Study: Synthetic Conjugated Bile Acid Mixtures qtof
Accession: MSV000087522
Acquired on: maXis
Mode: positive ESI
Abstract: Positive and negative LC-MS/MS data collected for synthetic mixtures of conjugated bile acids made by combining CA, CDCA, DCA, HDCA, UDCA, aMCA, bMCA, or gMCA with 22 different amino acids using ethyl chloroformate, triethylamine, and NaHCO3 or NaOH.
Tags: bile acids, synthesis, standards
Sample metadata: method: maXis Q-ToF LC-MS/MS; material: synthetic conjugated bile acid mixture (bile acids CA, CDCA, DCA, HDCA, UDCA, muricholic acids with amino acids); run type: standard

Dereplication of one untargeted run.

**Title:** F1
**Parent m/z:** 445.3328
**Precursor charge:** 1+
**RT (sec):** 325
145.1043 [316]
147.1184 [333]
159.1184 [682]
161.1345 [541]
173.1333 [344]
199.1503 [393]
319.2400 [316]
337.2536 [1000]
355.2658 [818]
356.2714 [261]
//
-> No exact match. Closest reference: Muricholic acid, CC(CCC(=O)O)C1CCC2C3C(O)C(O)C4CC(O)CCC4(C)C3CCC12C ([M+H-H2O]+ 391.2843), shifted by +54.0470 (+C4H6). That gives C28H45O4+. The formula is firmer than the structure.
Peak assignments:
- 355.2658 C24H35O2+ loss of C4H10O2
- 199.1503 C15H19+
- 173.1333 C13H17+
- 161.1345 C12H17+
- 159.1184 C12H15+
- 147.1184 C11H15+

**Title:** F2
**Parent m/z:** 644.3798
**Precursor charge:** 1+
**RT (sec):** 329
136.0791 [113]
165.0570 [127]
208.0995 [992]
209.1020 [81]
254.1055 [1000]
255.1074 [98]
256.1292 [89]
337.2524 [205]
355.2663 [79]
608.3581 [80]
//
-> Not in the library, but it fragments like LDOPA-gMCA (CC(CCC(=O)NC(Cc1ccc(O)c(O)c1)C(=O)O)C1CCC2C3C(O)C(O)C4CC(O)CCC4(C)C3CCC12C) offset by +56.0262 = +C3H4O. Ion C36H54NO9+, neutral C36H53NO9. The formula is firmer than the structure.
Peak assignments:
- 608.3581 C36H50NO7+ loss of 2 H2O
- 355.2663 C24H35O2+
- 337.2524 C24H33O+
- 254.1055 C12H16NO5+
- 208.0995 C11H14NO3+

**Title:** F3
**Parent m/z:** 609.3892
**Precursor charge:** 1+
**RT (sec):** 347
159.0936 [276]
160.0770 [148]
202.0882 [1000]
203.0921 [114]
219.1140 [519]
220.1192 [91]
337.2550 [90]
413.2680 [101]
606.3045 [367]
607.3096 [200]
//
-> Likely formula C36H52N2O6 ([M+H]+, ion C36H53N2O6+). Class: Steroids and steroid derivatives.
Peak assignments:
- 337.2550 C24H33O+
- 219.1140 C12H15N2O2+
- 202.0882 C12H12NO2+
- 160.0770 C10H10NO+
- 159.0936 C10H11N2+
Chance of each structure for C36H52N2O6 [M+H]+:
- 17% COC(=O)C(Cc1c[nH]c2ccccc12)NC(=O)CCC(C)C1CCC2C3C(O)C(O)C4CC(O)CCC4(C)C3CCC12C (in silico)
- 83% other

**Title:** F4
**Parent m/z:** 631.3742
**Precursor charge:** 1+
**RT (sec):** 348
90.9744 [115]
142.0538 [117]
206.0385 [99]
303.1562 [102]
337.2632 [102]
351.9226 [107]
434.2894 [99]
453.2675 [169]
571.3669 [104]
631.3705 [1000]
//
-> Likely formula C36H52N2O6 ([M+Na]+, ion C36H52N2NaO6+). Class: Steroids and steroid derivatives. This ion alone may not settle the call.

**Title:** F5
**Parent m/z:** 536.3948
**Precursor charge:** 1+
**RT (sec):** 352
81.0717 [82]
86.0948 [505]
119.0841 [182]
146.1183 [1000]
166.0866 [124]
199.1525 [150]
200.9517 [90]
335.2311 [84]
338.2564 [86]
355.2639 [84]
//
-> Ion formula C31H54NO6+; adduct and structure open. Class: Steroids and steroid derivatives.
Peak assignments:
- 338.2564 C16H36NO6+ loss of C15H18
- 166.0866 C9H12NO2+
- 146.1183 C7H16NO2+
- 81.0717 C6H9+
